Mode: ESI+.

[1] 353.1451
**above 70% of base peak** 101.024 [C4H5O3+]
**30-70%** 85.029 [C4H5O2+] 127.040 [C6H7O3+] 119.035 [C4H7O4+]
**10-30%** 263.077 [C10H15O8+ (C4H10O2 lost)] 145.050 [C6H9O4+] 69.034 [C4H5O+] 97.029 [C5H5O2+] 73.029 [C3H5O2+]
**below 10%** 245.067 81.034 [C5H5O+] 72.082 109.029 [C6H5O2+] 102.027 103.076 [C5H11O2+] 55.019 [C3H3O+] 84.081 99.044 [C5H7O2+]
What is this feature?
Likely formula C14H24O10 ([M+H]+, ion C14H25O10+). Class: Saccharolipids. Elutes at 314 s.

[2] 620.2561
**above 70% of base peak** 183.066 [C9H11O4+]
**30-70%** 225.076 [C11H13O5+] 123.045 [C7H7O2+] 155.071 [C8H11O3+] 167.071 [C9H11O3+]
**10-30%** 243.087 [C11H15O6+] 95.050 [C6H7O+] 86.097 179.071 [C10H11O3+] 131.050 [C9H7O+] 140.047 [C7H8O3+•] 195.066 [C10H11O4+]
**below 10%** 133.029 [C8H5O2+] 184.070 163.076 [C10H11O2+] 226.080 72.082 70.066
Best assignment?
Likely formula C27H38O15 ([M+NH4]+, ion C27H42NO15+). Elutes at 289 s.
Structure candidates for C27H38O15 [M+NH4]+, most likely first: COc1cc(C(O)C(CO)Oc2c(OC)cc(C(O)C(O)CO)cc2OC)ccc1OC1OC(CO)C(O)C(O)C1O (in silico) (0.09); COc1cc(C(OC2OC(CO)C(O)C(O)C2O)C(CO)Oc2c(OC)cc(C(O)C(O)CO)cc2OC)ccc1O (in silico) (0.05); something else (0.86)

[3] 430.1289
**above 70% of base peak** 255.029
**30-70%** 179.049 [C5H11N2O3S+] 323.161 [C16H23N2O5+ (CHNO3S lost)]
**10-30%** 86.097 [C5H12N+] 129.103 [C6H13N2O+] 123.045 [C7H7O2+] 76.022 [C2H6NS+] 189.103 [C11H13N2O+] 70.066 [C4H8N+] 107.050 [C7H7O+] 162.022 [C5H8NO3S+] 72.082 [C4H10N+] 84.082 [C5H10N+] 84.045 [C4H6NO+] 110.072 [C5H8N3+]
**below 10%** 430.126 [precursor] 116.017 [C4H6NOS+] 74.061 [C3H8NO+]
Identity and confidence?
Likely formula C17H23N3O8S ([M+H]+, ion C17H24N3O8S+). Elutes at 289 s.

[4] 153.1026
**above 70% of base peak** 153.103 [precursor]
**30-70%** 135.092 [C8H11N2+ (H2O lost)] 123.092 [C7H11N2+ (CH2O lost)]
**below 10%** 126.056 136.096 108.045 [C6H6NO+ (C2H7N lost)] 124.095 136.076 [C8H10NO+ (NH3 lost)] 110.085 125.071 [C6H9N2O+ (C2H4 lost)] 122.084 111.045 125.060 80.050 [C5H6N+ (C3H7NO lost)] 108.081 [C7H10N+ (CH3NO lost)] 122.037 112.076 [C6H10NO+ (C2H3N lost)] 98.061 [C5H8NO+ (C3H5N lost)]
Annotation?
Likely formula C8H12N2O ([M+H]+, ion C8H13N2O+). Elutes at 299 s.
Structure candidates for C8H12N2O [M+H]+, most likely first: 2-(3,6-dimethylpyrazin-2-yl)ethanol, Cc1cnc(C)c(CCO)n1 (0.30); 2-(5,6-dimethylpyrazin-2-yl)ethanol, Cc1ncc(CCO)nc1C (0.07); Cc1cnc(CCO)c(C)n1 (in silico) (0.06); something else (0.57)

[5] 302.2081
**above 70% of base peak** 86.097 [C5H12N+]
**10-30%** 199.181 [C11H23N2O+ (C3H5NO3 lost)] 227.176 [C12H23N2O2+ (C2H5NO2 lost)]
**below 10%** 189.124 [C8H17N2O3+ (C6H11NO lost)] 220.064 87.100 200.185 72.082 [C4H10N+] 69.071 117.037 140.071 185.166 302.208 [precursor] 130.050 228.180 285.125 97.029 141.055
Identity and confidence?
Likely formula C14H27N3O4 ([M+H]+, ion C14H28N3O4+). Elutes at 306 s.

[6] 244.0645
**above 70% of base peak** 109.029 [C6H5O2+ (C4H9NO2S lost)]
**10-30%** 155.017 [C7H7O2S+ (C3H7NO2 lost)] 83.050 [C5H7O+ (C5H7NO3S lost)] 107.050 [C7H7O+ (C3H7NO3S lost)] 227.037 81.034 [C5H5O+ (C5H9NO3S lost)] 127.039 [C6H7O3+ (C4H7NOS lost)] 198.113 69.034 [C4H5O+ (C6H9NO3S lost)]
**below 10%** 86.097 142.033 [C6H8NOS+ (C4H6O3 lost)] 167.071 [C9H11O3+ (CH3NOS lost)] 213.055 110.033 91.055 [C7H7+ (C3H7NO4S lost)] 142.051 [C6H8NO3+ (C4H6OS lost)] 85.029 [C4H5O2+ (C6H9NO2S lost)] 169.086 [C9H13O3+ (CHNOS lost)]
Identity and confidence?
The ion is C10H14NO4S+. Elutes at 308 s.

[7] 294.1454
**above 70% of base peak** 120.081 [C8H10N+ (C6H10N2O4 lost)] 276.135 [C14H18N3O3+ (H2O lost)]
**30-70%** 83.061 [C4H7N2+] 84.045 [C4H6NO+] 107.050 [C7H7O+ (C7H13N3O3 lost)] 86.097 [C5H12N+] 277.117 166.087 [C9H12NO2+ (C5H8N2O2 lost)] 189.124 [C8H17N2O3+ (C6H3NO lost)]
**10-30%** 231.113 [C13H15N2O2+ (CH5NO2 lost)] 159.077 [C6H11N2O3+ (C8H9NO lost)] 137.024 [C7H5O3+ (C7H15N3O lost)] 278.098
**below 10%** 101.072 [C4H9N2O+ (C10H11NO3 lost)] 236.093 [C12H14NO4+ (C2H6N2 lost)] 294.143 121.085 85.029 [C4H5O2+]
What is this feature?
The ion is C14H20N3O4+. Elutes at 294 s.

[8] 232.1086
**above 70% of base peak** 232.109 [precursor]
**30-70%** 215.083 [C12H11N2O2+ (NH3 lost)] 74.061 [C3H8NO+ (C9H6N2O lost)] 86.097 81.034 [C5H5O+ (C7H9N3O lost)] 187.088 [C11H11N2O+ (CH3NO lost)] 69.034 [C4H5O+ (C8H9N3O lost)]
**10-30%** 151.040 107.050 [C7H7O+ (C5H7N3O lost)] 85.029 [C4H5O2+ (C8H9N3 lost)] 97.029 [C5H5O2+ (C7H9N3 lost)] 119.061 [C7H7N2+ (C5H7NO2 lost)] 173.072 [C10H9N2O+ (C2H5NO lost)] 127.039 109.029 [C6H5O2+ (C6H9N3 lost)] 113.060 [C6H9O2+ (C6H5N3 lost)] 214.144 185.072 [C11H9N2O+ (CH5NO lost)]
Annotation?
The ion is C12H14N3O2+. Elutes at 296 s.

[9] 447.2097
**above 70% of base peak** 72.082 [C4H10N+]
**10-30%** 282.146 [C13H20N3O4+ (C5H11NO5 lost)] 300.156 [C13H22N3O5+ (C5H9NO4 lost)] 159.113 [C7H15N2O2+] 60.045 [C2H6NO+] 148.061 [C5H10NO4+] 247.129 [C10H19N2O5+] 183.077 [C8H11N2O3+]
**below 10%** 254.150 [C12H20N3O3+ (C6H11NO6 lost)] 114.055 [C5H8NO2+] 272.161 86.061 [C4H8NO+] 201.088 [C8H13N2O4+] 73.085 334.165 187.108 [C8H15N2O3+] 283.149 55.055 [C4H7+]
What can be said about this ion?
Likely formula C18H30N4O9 ([M+H]+, ion C18H31N4O9+). Class: Carboxylic acids and derivatives. Elutes at 295 s.
Structure candidates for C18H30N4O9 [M+H]+, most likely first: CC(=O)NC(C)C(=O)NC(CO)C(=O)NC(C(=O)NC(CCC(=O)O)C(=O)O)C(C)C (in silico) (0.14); something else (0.86)

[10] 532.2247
**above 70% of base peak** 245.066 [C10H13O7+]
**30-70%** 101.024 [C4H5O3+] 127.040 [C6H7O3+] 85.029 [C4H5O2+]
**10-30%** 145.050 [C6H9O4+] 69.034 [C4H5O+] 407.120 119.035 [C4H7O4+] 389.109 97.029 [C5H5O2+] 425.130
**below 10%** 246.070 263.078 [C10H15O8+] 109.029 [C6H5O2+] 81.034 [C5H5O+] 173.045 [C7H9O5+] 86.097 163.060 [C6H11O5+]
Best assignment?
Likely formula C20H34O15 ([M+NH4]+, ion C20H38NO15+). Elutes at 286 s.

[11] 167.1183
**above 70% of base peak** 72.082 [C4H10N+ (C5H5NO lost)] 122.097 [C8H12N+ (CH3NO lost)]
**30-70%** 150.092 [C9H12NO+ (NH3 lost)]
**10-30%** 108.045 [C6H6NO+ (C3H9N lost)] 167.119 [precursor] 126.056 139.124 [C8H15N2+ (CO lost)] 80.050 [C5H6N+ (C4H9NO lost)] 123.100 122.061 [C7H8NO+ (C2H7N lost)]
**below 10%** 107.086 [C8H11+ (CH4N2O lost)] 79.055 [C6H7+ (C3H8N2O lost)] 150.056 93.071 [C7H9+ (C2H6N2O lost)] 123.045 149.071 96.045 [C5H6NO+ (C4H9N lost)] 84.960
What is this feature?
The ion is C9H15N2O+. Elutes at 291 s.
Structure candidates for C9H14N2O [M+H]+, most likely first: NCCCCn1cccc1C=O (in silico) (0.12); NCCCCc1ccc(C=O)[nH]1 (in silico) (0.04); something else (0.84)

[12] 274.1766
**above 70% of base peak** 143.082 [C6H11N2O2+ (C6H13NO2 lost)] 81.071 [C6H9+ (C6H15N3O4 lost)] 115.087 [C5H11N2O+ (C7H13NO3 lost)]
**30-70%** 86.097 [C5H12N+ (C7H12N2O4 lost)] 132.102 [C6H14NO2+ (C6H10N2O2 lost)] 130.050 [C5H8NO3+ (C7H16N2O lost)]
**10-30%** 84.045 [C4H6NO+ (C8H18N2O3 lost)] 203.140 [C9H19N2O3+ (C3H5NO lost)] 72.081 [C4H10N+] 70.066 [C4H8N+] 256.119 107.050 [C7H7O+ (C5H17N3O3 lost)] 84.082 [C5H10N+ (C7H14N2O4 lost)] 148.061 [C5H10NO4+ (C7H14N2 lost)] 123.081 [C8H11O+ (C4H13N3O3 lost)]
**below 10%** 197.083 71.050 [C4H7O+] 230.082
Identity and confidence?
Likely formula C12H23N3O4 ([M+H]+, ion C12H24N3O4+). Elutes at 302 s.

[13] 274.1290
**above 70% of base peak** 85.029 [C4H5O2+ (C8H15NO4 lost)] 123.044 [C7H7O2+ (C5H13NO4 lost)]
**30-70%** 99.056 177.055 [C10H9O3+ (C2H11NO3 lost)] 107.050 [C7H7O+ (C5H13NO5 lost)] 145.050 [C6H9O4+ (C6H11NO2 lost)] 239.056 127.039 [C6H7O3+ (C6H13NO3 lost)] 97.029 [C5H5O2+ (C7H15NO4 lost)]
**10-30%** 193.050 [C10H9O4+ (C2H11NO2 lost)] 211.061 [C10H11O5+ (C2H9NO lost)] 221.045 130.065 169.097 69.034 [C4H5O+] 81.034 [C5H5O+ (C7H15NO5 lost)] 180.087 [C6H14NO5+ (C6H6O lost)] 70.066
What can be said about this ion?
The ion is C12H20NO6+. Elutes at 313 s.

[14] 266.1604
**above 70% of base peak** 74.061
**30-70%** 120.081 166.087 [C9H12NO2+ (C2H12O4 lost)]
**10-30%** 85.029 [C4H5O2+ (C7H19NO4 lost)] 145.050 [C6H9O4+ (C5H15NO2 lost)] 69.071 [C5H9+ (C6H15NO6 lost)]
**below 10%** 249.123 221.129 56.050 97.029 [C5H5O2+ (C6H19NO4 lost)] 127.039 105.070 98.985 86.097 58.066 91.055 84.045 163.061
What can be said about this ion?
The ion is C11H24NO6+. Elutes at 312 s.

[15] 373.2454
**above 70% of base peak** 86.097 [C5H12N+]
**30-70%** 213.161 [C11H21N2O2+ (C6H12N2O3 lost)] 185.166 [C10H21N2O+ (C7H12N2O4 lost)] 72.082 [C4H10N+]
**10-30%** 161.093 [C6H13N2O3+]
**below 10%** 284.198 [C14H26N3O3+ (C3H7NO2 lost)] 84.082 [C5H10N+] 107.050 [C7H7O+] 214.164 148.113 [C10H14N+] 87.101 171.113 [C8H15N2O2+] 143.119 [C7H15N2O+] 186.169 70.066 [C4H8N+] 69.071 132.066 116.071
Identity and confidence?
Likely formula C17H32N4O5 ([M+H]+, ion C17H33N4O5+). Class: Polypeptides. Elutes at 304 s.
Structure candidates for C17H32N4O5 [M+H]+, most likely first: CCC(C)C(NC(=O)C(N)C(C)C)C(=O)NC(C)C(=O)NC(C)C(=O)O (in silico) (0.15); something else (0.85)

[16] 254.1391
**above 70% of base peak** 123.045 [C7H7O2+ (C6H13NO2 lost)] 86.097 [C5H12N+ (C8H8O4 lost)]
**30-70%** 132.102 [C6H14NO2+ (C7H6O2 lost)]
**10-30%** 98.061 [C5H8NO+ (C8H12O3 lost)]
**below 10%** 98.985 124.048 209.130 194.082 [C10H12NO3+ (C3H8O lost)] 81.034 [C5H5O+ (C8H15NO3 lost)] 85.029 [C4H5O2+ (C9H15NO2 lost)] 237.123 124.040 [C6H6NO2+ (C7H14O2 lost)] 87.101 192.103 [C11H14NO2+ (C2H6O2 lost)] 208.098 [C11H14NO3+ (C2H6O lost)] 236.092 133.106 107.050 [C7H7O+ (C6H13NO3 lost)]
Identity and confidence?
Likely formula C13H19NO4 ([M+H]+, ion C13H20NO4+). Elutes at 301 s.

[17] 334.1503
**above 70% of base peak** 127.040 [C6H7O3+] 85.029 [C4H5O2+]
**30-70%** 137.060 [C8H9O2+ (C6H15NO6 lost)] 69.034 [C4H5O+] 73.066 [C4H9O+] 101.024 [C4H5O3+] 97.029 [C5H5O2+]
**10-30%** 101.060 [C5H9O2+] 81.034 [C5H5O+] 109.029 [C6H5O2+] 245.066 [C10H13O7+ (C4H11NO lost)] 317.121 99.045 [C5H7O2+] 145.050 [C6H9O4+ (C8H15NO4 lost)] 86.097
**below 10%** 138.064 120.081 161.033
Best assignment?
Likely formula C14H20O8 ([M+NH4]+, ion C14H24NO8+). Elutes at 312 s.

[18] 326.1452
**above 70% of base peak** 105.019 [C3H5O4+] 85.029 [C4H5O2+] 98.985 127.040 [C6H7O3+ (C6H17NO6 lost)]
**30-70%** 87.008 [C3H3O3+]
**10-30%** 97.029 [C5H5O2+] 69.034 [C4H5O+] 231.051 [C9H11O7+ (C3H13NO2 lost)] 145.050 [C6H9O4+ (C6H15NO5 lost)] 109.029 [C6H5O2+] 249.061 81.034 [C5H5O+] 174.993 99.045 [C5H7O2+]
**below 10%** 159.029 [C6H7O5+ (C6H17NO4 lost)] 251.001 86.032 128.043
What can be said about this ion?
Likely formula C12H20O9 ([M+NH4]+, ion C12H24NO9+). Elutes at 294 s.
Structure candidates for C12H20O9 [M+NH4]+, most likely first: CC(C)OC1OC(COC(=O)CC(=O)O)C(O)C(O)C1O (in silico) (0.15); CCCOC1OC(COC(=O)CC(=O)O)C(O)C(O)C1O (in silico) (0.06); something else (0.79)

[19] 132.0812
**above 70% of base peak** 132.081 [precursor]
**10-30%** 117.058 [C8H7N+•] 86.097
**below 10%** 105.071 [C8H9+ (HCN lost)] 115.055 [C9H7+ (NH3 lost)] 130.066 118.061 69.071 91.055 [C7H7+ (C2H3N lost)] 73.029 73.066 87.100 79.055 [C6H7+ (C3H3N lost)] 86.061 114.056 68.050 87.045 116.058
Which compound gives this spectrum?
The ion is C9H10N+. Elutes at 298 s.

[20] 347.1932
**above 70% of base peak** 219.135 [C9H19N2O4+ (C5H8N2O2 lost)] 101.072 [C4H9N2O+] 60.045 [C2H6NO+]
**30-70%** 86.097 [C5H12N+] 132.102 [C6H14NO2+] 329.183 [C14H25N4O5+ (H2O lost)] 201.124 [C9H17N2O3+ (C5H10N2O3 lost)] 216.099 [C8H14N3O4+ (C6H13NO2 lost)] 129.066 [C5H9N2O2+] 173.129 [C8H17N2O2+ (C6H10N2O4 lost)]
**10-30%** 330.188 107.050 [C7H7O+] 171.076 [C7H11N2O3+ (C7H16N2O3 lost)] 123.045 [C7H7O2+] 149.084 70.066 [C4H8N+] 220.138
**below 10%** 347.193 [precursor]
Which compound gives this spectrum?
Likely formula C14H26N4O6 ([M+H]+, ion C14H27N4O6+). Elutes at 313 s.

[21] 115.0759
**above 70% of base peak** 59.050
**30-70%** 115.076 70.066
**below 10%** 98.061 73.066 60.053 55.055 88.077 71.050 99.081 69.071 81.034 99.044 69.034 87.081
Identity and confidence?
Unassigned. Elutes at 319 s.

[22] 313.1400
**above 70% of base peak** 278.103 [C14H16NO5+ (H2O + NH3 lost)] 236.092 [C12H14NO4+ (C2H7NO2 lost)] 208.097 [C11H14NO3+ (C3H7NO3 lost)]
**30-70%** 253.119 [C12H17N2O4+ (C2H4O2 lost)] 260.093 [C14H14NO4+ (2 H2O + NH3 lost)]
**10-30%** 164.107 [C10H14NO+ (C4H7NO5 lost)] 250.108 [C13H16NO4+ (CH5NO2 lost)] 210.113 [C11H16NO3+ (C3H5NO3 lost)] 313.141 [precursor] 235.108 [C12H15N2O3+ (C2H6O3 lost)] 279.107 237.096 254.123 277.119 [C14H17N2O4+ (2 H2O lost)] 209.100
**below 10%** 296.114 [C14H18NO6+ (NH3 lost)] 261.096 180.102 [C10H14NO2+ (C4H7NO4 lost)]
What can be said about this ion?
Best ion formula, uncertain: C14H21N2O6+. Elutes at 291 s.

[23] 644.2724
**above 70% of base peak** 644.273 [precursor] 110.072 [C5H8N3+]
**30-70%** 156.077 [C6H10N3O2+] 86.097 [C5H12N+]
**10-30%** 167.082 [C8H11N2O2+] 185.093 [C8H13N2O3+] 233.095 626.262 [C26H40N7O9S+ (H2O lost)] 253.093 [C9H17O8+] 271.104 [C9H19O9+]
**below 10%** 56.050 [C3H6N+] 70.066 [C4H8N+] 627.271 84.082 [C5H10N+] 84.045 [C4H6NO+] 72.081 [C4H10N+] 236.068 [C10H10N3O4+] 111.075
Identity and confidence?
Likely formula C26H41N7O10S ([M+H]+, ion C26H42N7O10S+). Class: Carboxylic acids and derivatives. Elutes at 310 s.

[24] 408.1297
**above 70% of base peak** 142.066 [C10H8N+] 408.130 [precursor] 160.076 [C10H10NO+]
**10-30%** 364.140 [C18H22NO7+ (CO2 lost)]
**below 10%** 85.029 [C4H5O2+] 69.034 [C4H5O+] 143.070 127.040 [C6H7O3+] 161.080 144.081 [C10H10N+] 115.055 [C9H7+] 81.034 [C5H5O+] 109.029 [C6H5O2+] 97.029 [C5H5O2+] 322.130 [C16H20NO6+ (C3H2O3 lost)] 365.143 158.061 73.029
Identity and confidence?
The ion is C19H22NO9+. Elutes at 297 s.

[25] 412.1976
**above 70% of base peak** 84.082 [C5H10N+]
**30-70%** 412.198 [precursor]
**10-30%** 144.102 [C7H14NO2+]
**below 10%** 288.145 [C13H22NO6+ (C7H8O2 lost)] 177.055 [C10H9O3+] 85.085 107.050 [C7H7O+] 251.092 [C13H15O5+ (C7H15NO3 lost)] 145.029 270.134 124.076 289.148 85.029 69.034 145.106 126.092 142.087 394.187
What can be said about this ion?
Best ion formula, uncertain: C20H30NO8+. Elutes at 307 s.

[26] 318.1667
**above 70% of base peak** 159.077 [C6H11N2O3+ (C7H13NO3 lost)] 187.072 [C7H11N2O4+ (C6H13NO2 lost)] 86.097 [C5H12N+]
**30-70%** 132.103 [C6H14NO2+ (C7H10N2O4 lost)] 88.040 [C3H6NO2+]
**10-30%** 141.066 [C6H9N2O2+ (C7H15NO4 lost)] 99.056 [C4H7N2O+] 125.048 [C6H7NO2+•] 300.145 114.056 [C5H8NO2+]
**below 10%** 124.040 [C6H6NO2+ (C7H18N2O4 lost)] 194.118 [C11H16NO2+ (C2H8N2O4 lost)] 240.124 [C12H18NO4+ (CH6N2O2 lost)] 70.066 [C4H8N+] 188.075 203.140 [C9H19N2O3+ (C4H5NO3 lost)] 272.151 160.080
Best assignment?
Likely formula C13H23N3O6 ([M+H]+, ion C13H24N3O6+). Elutes at 292 s.
Structure candidates for C13H23N3O6 [M+H]+, most likely first: Asp-Ala-Leu, CC(C)CC(NC(=O)C(C)NC(=O)C(N)CC(=O)O)C(=O)O (0.17); Asp-Ala-Ile, CCC(C)C(NC(=O)C(C)NC(=O)C(N)CC(=O)O)C(=O)O (0.11); something else (0.72)

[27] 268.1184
**above 70% of base peak** 130.066 [C9H8N+ (C4H10O5 lost)] 107.050 [C7H7O+ (C6H11NO4 lost)]
**30-70%** 268.121 [precursor] 105.070 [C8H9+ (C5H9NO5 lost)] 250.109 [C13H16NO4+ (H2O lost)]
**10-30%** 137.060 [C8H9O2+ (C5H9NO3 lost)] 122.097 [C8H12N+ (C5H6O5 lost)] 251.107 123.044 [C7H7O2+ (C6H11NO3 lost)] 74.024 [C2H4NO2+ (C11H14O3 lost)] 111.045 [C6H7O2+ (C7H11NO3 lost)] 121.065 [C8H9O+ (C5H9NO4 lost)] 240.102 203.119 250.145 151.076 [C9H11O2+ (C4H7NO3 lost)] 121.029 [C7H5O2+ (C6H13NO3 lost)] 133.065 [C9H9O+ (C4H9NO4 lost)]
Annotation?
Likely formula C13H17NO5 ([M+H]+, ion C13H18NO5+). Elutes at 286 s.

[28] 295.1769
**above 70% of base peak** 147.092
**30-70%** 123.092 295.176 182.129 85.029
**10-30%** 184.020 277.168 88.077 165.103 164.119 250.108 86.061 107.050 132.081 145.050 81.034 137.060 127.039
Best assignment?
No annotation. Elutes at 312 s.

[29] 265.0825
**above 70% of base peak** 265.083 [precursor]
**30-70%** 247.072 [C12H11N2O4+ (H2O lost)]
**10-30%** 201.066 [C11H9N2O2+ (CH2O2 + H2O lost)] 123.045 [C7H7O2+ (C5H6N2O3 lost)] 176.071 [C10H10NO2+ (C2H3NO3 lost)] 97.029 [C5H5O2+ (C7H8N2O3 lost)] 219.078 [C11H11N2O3+ (CH2O2 lost)]
**below 10%** 105.071 [C8H9+ (C4H4N2O5 lost)] 137.060 [C8H9O2+ (C4H4N2O3 lost)] 229.062 [C12H9N2O3+ (2 H2O lost)] 206.082 [C11H12NO3+ (CHNO2 lost)] 178.087 [C10H12NO2+ (C2HNO3 lost)] 107.050 [C7H7O+ (C5H6N2O4 lost)] 81.034 [C5H5O+ (C7H8N2O4 lost)] 127.040 [C6H7O3+ (C6H6N2O2 lost)] 164.071 [C9H10NO2+ (C3H3NO3 lost)] 69.034 [C4H5O+ (C8H8N2O4 lost)] 221.092 [C11H13N2O3+ (CO2 lost)]
What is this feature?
The ion is C12H13N2O5+. Elutes at 292 s.

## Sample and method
Sample origin: Cyrtopodium glutiniferum
Instrument: Q Exactive Plus
Preparation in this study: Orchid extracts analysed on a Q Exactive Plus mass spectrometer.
Data set: Cyrtopodium glutiniferum Atlantic Forest
MassIVE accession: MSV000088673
